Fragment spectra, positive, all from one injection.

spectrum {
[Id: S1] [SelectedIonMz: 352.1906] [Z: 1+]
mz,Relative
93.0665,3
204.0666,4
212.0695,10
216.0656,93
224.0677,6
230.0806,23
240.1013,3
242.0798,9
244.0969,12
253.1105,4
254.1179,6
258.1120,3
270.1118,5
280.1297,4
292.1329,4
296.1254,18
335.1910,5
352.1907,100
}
Ion formula C22H26NO3+; adduct and structure open. (p = 0.99). Retention time: 16.0 min.
Peak assignments: 212.0695 C13H10NO2+; 216.0656 C12H10NO3+; 230.0806 C13H12NO3+; 242.0798 C14H12NO3+; 244.0969 C14H14NO3+; 254.1179 C16H16NO2+ (C6H10O lost); 270.1118 C16H16NO3+ (C6H10 lost); 292.1329 C19H18NO2+ (C3H8O lost); 296.1254 C18H18NO3+ (C4H8 lost); 352.1907 precursor

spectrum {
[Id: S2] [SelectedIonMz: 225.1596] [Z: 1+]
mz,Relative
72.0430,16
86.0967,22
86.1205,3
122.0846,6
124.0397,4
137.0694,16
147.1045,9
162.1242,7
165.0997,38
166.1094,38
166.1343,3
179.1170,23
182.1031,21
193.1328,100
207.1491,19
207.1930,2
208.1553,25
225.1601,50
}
Ion formula C12H21N2O2+; adduct and structure open. Class: Diazines. (p = 1.00). Retention time: 16.0 min.
Peak assignments: 86.0967 C5H12N+; 166.1094 C9H14N2O+•; 179.1170 C10H15N2O+ (C2H6O lost); 193.1328 C11H17N2O+ (CH4O lost); 207.1491 C12H19N2O+ (H2O lost); 208.1553 C12H20N2O+•; 225.1601 precursor

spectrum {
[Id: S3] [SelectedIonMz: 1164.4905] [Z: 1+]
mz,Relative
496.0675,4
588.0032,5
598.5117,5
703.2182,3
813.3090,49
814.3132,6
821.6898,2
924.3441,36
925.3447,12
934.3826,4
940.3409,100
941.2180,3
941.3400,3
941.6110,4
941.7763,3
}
Unknown. Retention time: 16.0 min.

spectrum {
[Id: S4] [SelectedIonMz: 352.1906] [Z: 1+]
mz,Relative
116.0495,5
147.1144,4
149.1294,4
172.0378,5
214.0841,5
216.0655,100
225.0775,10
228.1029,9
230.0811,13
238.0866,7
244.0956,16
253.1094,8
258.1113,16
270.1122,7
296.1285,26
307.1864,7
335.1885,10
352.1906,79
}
Ion formula C22H26NO3+; adduct and structure open. (p = 0.99). Retention time: 16.0 min.
Peak assignments: 116.0495 C8H6N+; 172.0378 C10H6NO2+; 216.0655 C12H10NO3+; 230.0811 C13H12NO3+; 238.0866 C15H12NO2+; 244.0956 C14H14NO3+; 258.1113 C15H16NO3+ (C7H10 lost); 270.1122 C16H16NO3+ (C6H10 lost); 296.1285 C18H18NO3+ (C4H8 lost); 352.1906 precursor

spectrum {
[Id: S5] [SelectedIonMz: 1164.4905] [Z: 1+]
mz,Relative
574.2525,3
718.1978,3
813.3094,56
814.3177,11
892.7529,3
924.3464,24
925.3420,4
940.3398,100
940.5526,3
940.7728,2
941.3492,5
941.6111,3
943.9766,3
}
Unknown. Retention time: 16.0 min.

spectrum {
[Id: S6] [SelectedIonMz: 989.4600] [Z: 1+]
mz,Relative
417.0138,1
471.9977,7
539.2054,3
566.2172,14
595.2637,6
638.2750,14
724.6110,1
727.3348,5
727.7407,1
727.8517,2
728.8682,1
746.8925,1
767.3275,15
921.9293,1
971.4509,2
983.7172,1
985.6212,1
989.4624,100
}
No annotation. Retention time: 16.0 min.

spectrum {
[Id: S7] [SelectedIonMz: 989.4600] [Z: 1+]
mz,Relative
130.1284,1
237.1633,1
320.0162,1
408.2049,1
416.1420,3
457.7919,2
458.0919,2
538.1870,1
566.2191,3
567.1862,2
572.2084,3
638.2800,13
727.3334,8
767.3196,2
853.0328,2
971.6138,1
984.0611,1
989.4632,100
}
Not annotated. Retention time: 16.1 min.

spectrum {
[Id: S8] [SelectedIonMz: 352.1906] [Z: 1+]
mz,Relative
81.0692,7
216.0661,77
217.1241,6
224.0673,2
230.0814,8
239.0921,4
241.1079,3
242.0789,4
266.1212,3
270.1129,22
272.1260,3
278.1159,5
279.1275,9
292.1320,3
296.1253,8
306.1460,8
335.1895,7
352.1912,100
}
Ion formula C22H26NO3+; adduct and structure open. (p = 0.99). Retention time: 16.1 min.
Peak assignments: 81.0692 C6H9+; 216.0661 C12H10NO3+; 230.0814 C13H12NO3+; 242.0789 C14H12NO3+; 270.1129 C16H16NO3+ (C6H10 lost); 278.1159 C18H16NO2+ (C4H10O lost); 292.1320 C19H18NO2+ (C3H8O lost); 352.1912 precursor

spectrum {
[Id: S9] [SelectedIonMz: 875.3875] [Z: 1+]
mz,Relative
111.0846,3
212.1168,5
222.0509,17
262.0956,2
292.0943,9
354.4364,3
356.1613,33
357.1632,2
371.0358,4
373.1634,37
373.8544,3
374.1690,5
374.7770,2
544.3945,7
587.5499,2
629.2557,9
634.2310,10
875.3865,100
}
Unknown. Retention time: 16.1 min.

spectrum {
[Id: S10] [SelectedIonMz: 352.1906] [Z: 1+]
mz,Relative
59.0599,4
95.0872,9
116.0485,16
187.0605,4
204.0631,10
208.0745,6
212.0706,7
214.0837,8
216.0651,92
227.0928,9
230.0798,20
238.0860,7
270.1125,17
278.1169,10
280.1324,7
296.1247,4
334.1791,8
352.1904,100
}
Ion formula C22H26NO3+; adduct and structure open. (p = 0.99). Retention time: 16.1 min.
Peak assignments: 116.0485 C8H6N+; 208.0745 C14H10NO+; 212.0706 C13H10NO2+; 216.0651 C12H10NO3+; 230.0798 C13H12NO3+; 238.0860 C15H12NO2+; 270.1125 C16H16NO3+ (C6H10 lost); 278.1169 C18H16NO2+ (C4H10O lost); 280.1324 C18H18NO2+ (C4H8O lost); 334.1791 C22H24NO2+ (H2O lost); 352.1904 precursor

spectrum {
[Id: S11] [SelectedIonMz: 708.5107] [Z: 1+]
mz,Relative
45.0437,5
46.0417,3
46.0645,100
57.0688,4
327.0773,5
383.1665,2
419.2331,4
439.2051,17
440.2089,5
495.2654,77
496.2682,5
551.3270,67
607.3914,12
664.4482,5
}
No annotation. Retention time: 16.2 min.

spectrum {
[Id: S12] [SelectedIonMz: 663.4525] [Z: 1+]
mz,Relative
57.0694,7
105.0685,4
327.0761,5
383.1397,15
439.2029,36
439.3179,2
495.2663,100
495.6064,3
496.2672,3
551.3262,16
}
Ion formula C42H64O4P+; adduct and structure open. Class: Organic phosphoric acids and derivatives. (p = 0.99). Retention time: 16.2 min.
Peak assignments: 57.0694 C4H9+; 327.0761 C18H16O4P+; 383.1397 C22H24O4P+; 439.2029 C26H32O4P+; 495.2663 C30H40O4P+; 551.3262 C34H48O4P+

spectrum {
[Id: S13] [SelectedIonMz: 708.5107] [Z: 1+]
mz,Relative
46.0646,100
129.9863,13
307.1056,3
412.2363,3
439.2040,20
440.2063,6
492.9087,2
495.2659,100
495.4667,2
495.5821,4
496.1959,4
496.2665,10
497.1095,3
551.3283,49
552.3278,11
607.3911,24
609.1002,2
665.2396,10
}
Unknown. Retention time: 16.2 min.

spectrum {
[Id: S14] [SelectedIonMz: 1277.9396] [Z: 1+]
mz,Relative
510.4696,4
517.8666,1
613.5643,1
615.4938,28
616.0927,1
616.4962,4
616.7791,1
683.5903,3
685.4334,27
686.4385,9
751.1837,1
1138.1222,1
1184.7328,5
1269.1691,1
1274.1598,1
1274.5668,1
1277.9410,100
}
Unassigned. Retention time: 16.3 min.

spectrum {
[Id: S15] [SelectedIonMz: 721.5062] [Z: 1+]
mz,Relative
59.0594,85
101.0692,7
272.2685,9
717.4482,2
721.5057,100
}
Unknown. Retention time: 16.3 min.

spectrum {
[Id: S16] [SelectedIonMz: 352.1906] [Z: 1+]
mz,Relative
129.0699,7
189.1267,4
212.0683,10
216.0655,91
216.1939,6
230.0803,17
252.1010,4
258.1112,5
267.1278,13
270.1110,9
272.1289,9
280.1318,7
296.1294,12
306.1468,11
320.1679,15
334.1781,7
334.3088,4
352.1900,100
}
Ion formula C22H26NO3+; adduct and structure open. (p = 0.99). Retention time: 16.3 min.
Peak assignments: 129.0699 C10H9+; 189.1267 C13H17O+; 216.0655 C12H10NO3+; 230.0803 C13H12NO3+; 252.1010 C16H14NO2+; 258.1112 C15H16NO3+ (C7H10 lost); 270.1110 C16H16NO3+ (C6H10 lost); 272.1289 C16H18NO3+ (C6H8 lost); 280.1318 C18H18NO2+ (C4H8O lost); 306.1468 C20H20NO2+ (C2H6O lost); 334.1781 C22H24NO2+ (H2O lost); 352.1900 precursor

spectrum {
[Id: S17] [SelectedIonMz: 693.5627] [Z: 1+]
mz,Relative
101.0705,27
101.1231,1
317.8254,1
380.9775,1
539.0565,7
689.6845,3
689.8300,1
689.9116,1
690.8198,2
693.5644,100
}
Unassigned. Retention time: 16.4 min.

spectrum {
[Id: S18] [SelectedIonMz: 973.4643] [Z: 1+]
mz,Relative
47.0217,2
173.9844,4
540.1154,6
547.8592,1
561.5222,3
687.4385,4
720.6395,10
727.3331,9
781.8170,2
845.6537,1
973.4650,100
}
Unknown. Retention time: 16.5 min.

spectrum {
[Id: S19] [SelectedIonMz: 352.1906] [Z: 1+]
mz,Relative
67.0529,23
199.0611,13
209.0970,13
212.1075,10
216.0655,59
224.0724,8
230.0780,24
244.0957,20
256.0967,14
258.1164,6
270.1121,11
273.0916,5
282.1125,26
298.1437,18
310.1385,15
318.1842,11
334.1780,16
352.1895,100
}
Ion formula C22H26NO3+; adduct and structure open. (p = 0.99). Retention time: 16.5 min.
Peak assignments: 199.0611 C12H9NO2+•; 212.1075 C14H14NO+; 216.0655 C12H10NO3+; 244.0957 C14H14NO3+; 256.0967 C15H14NO3+ (C7H12 lost); 270.1121 C16H16NO3+ (C6H10 lost); 282.1125 C17H16NO3+ (C5H10 lost); 298.1437 C18H20NO3+ (C4H6 lost); 334.1780 C22H24NO2+ (H2O lost); 352.1895 precursor

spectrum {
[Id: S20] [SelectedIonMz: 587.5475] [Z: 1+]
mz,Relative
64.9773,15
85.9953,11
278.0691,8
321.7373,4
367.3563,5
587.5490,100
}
No confident match or formula. Retention time: 16.6 min.

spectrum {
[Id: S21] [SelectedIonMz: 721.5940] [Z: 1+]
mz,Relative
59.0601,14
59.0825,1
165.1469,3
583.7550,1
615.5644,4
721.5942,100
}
Unknown. Retention time: 16.6 min.

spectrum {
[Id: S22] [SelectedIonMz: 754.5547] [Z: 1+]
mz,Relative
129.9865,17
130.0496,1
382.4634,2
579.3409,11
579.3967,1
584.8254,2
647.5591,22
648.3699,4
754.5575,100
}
Unknown. Retention time: 16.8 min.

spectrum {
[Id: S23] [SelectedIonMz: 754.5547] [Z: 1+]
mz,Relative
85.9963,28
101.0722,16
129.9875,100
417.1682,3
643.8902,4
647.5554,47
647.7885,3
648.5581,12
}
No confident match or formula. Retention time: 16.8 min.

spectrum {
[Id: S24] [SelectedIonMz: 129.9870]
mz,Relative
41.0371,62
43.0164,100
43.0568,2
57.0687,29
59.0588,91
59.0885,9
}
Unknown. Retention time: 16.9 min.

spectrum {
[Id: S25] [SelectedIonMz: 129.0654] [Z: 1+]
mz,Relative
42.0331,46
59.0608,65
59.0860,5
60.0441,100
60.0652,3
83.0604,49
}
Ion formula C5H9N2O2+; adduct and structure open. (p = 1.00). Retention time: 16.9 min.
Peak assignments: 42.0331 C2H4N+ (C3H5NO2 lost); 59.0608 C2H7N2+ (C3H2O2 lost); 60.0441 C2H6NO+ (C3H3NO lost); 83.0604 C4H7N2+ (CH2O2 lost)

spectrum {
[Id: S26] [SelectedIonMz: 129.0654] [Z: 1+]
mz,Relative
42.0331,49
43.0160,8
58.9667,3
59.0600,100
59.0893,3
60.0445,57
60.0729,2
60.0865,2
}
Ion formula C5H9N2O2+; adduct and structure open. (p = 1.00). Retention time: 16.9 min.
Peak assignments: 42.0331 C2H4N+ (C3H5NO2 lost); 59.0600 C2H7N2+ (C3H2O2 lost); 60.0445 C2H6NO+ (C3H3NO lost)

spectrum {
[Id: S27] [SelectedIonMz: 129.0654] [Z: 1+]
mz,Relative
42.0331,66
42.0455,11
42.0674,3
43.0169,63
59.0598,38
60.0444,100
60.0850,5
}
Ion formula C5H9N2O2+; adduct and structure open. (p = 1.00). Retention time: 17.0 min.
Peak assignments: 42.0331 C2H4N+ (C3H5NO2 lost); 43.0169 C2H3O+ (C3H6N2O lost); 59.0598 C2H7N2+ (C3H2O2 lost); 60.0444 C2H6NO+ (C3H3NO lost)

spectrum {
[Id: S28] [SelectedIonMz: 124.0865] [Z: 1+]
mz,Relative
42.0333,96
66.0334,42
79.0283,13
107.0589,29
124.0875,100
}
Ion C6H10N3+, likely [M+H]+ of C6H9N3; structure open. (p = 0.92). Retention time: 17.1 min.
Peak assignments: 42.0333 C2H4N+ (C4H6N2 lost); 66.0334 C4H4N+ (C2H6N2 lost); 79.0283 C4H3N2+ (C2H7N lost); 124.0875 precursor
Candidates for C6H9N3 [M+H]+, with the chance of each: [3,5-bis(azanidylidene)cyclohexylidene]azanide, N=C1CC(=N)CC(=N)C1: 8%; benzene-1,3,5-triamine, Nc1cc(N)cc(N)c1: 4%; other: 88%

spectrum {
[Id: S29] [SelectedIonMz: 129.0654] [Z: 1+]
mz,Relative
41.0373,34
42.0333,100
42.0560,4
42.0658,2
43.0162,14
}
Ion formula C5H9N2O2+; adduct and structure open. (p = 0.99). Retention time: 17.1 min.
Peak assignments: 42.0333 C2H4N+ (C3H5NO2 lost)

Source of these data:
Organism: Aspergillus section Flavi
Acquired on: Agilent Quadrupole Time-of-Flight LC/MS
Sample metadata: time: 7 days; medium: Czapek yeast agar (CYA); material: agar culture plugs; extract: isopropanol:ethyl acetate (1:3) with 1% formic acid
Project: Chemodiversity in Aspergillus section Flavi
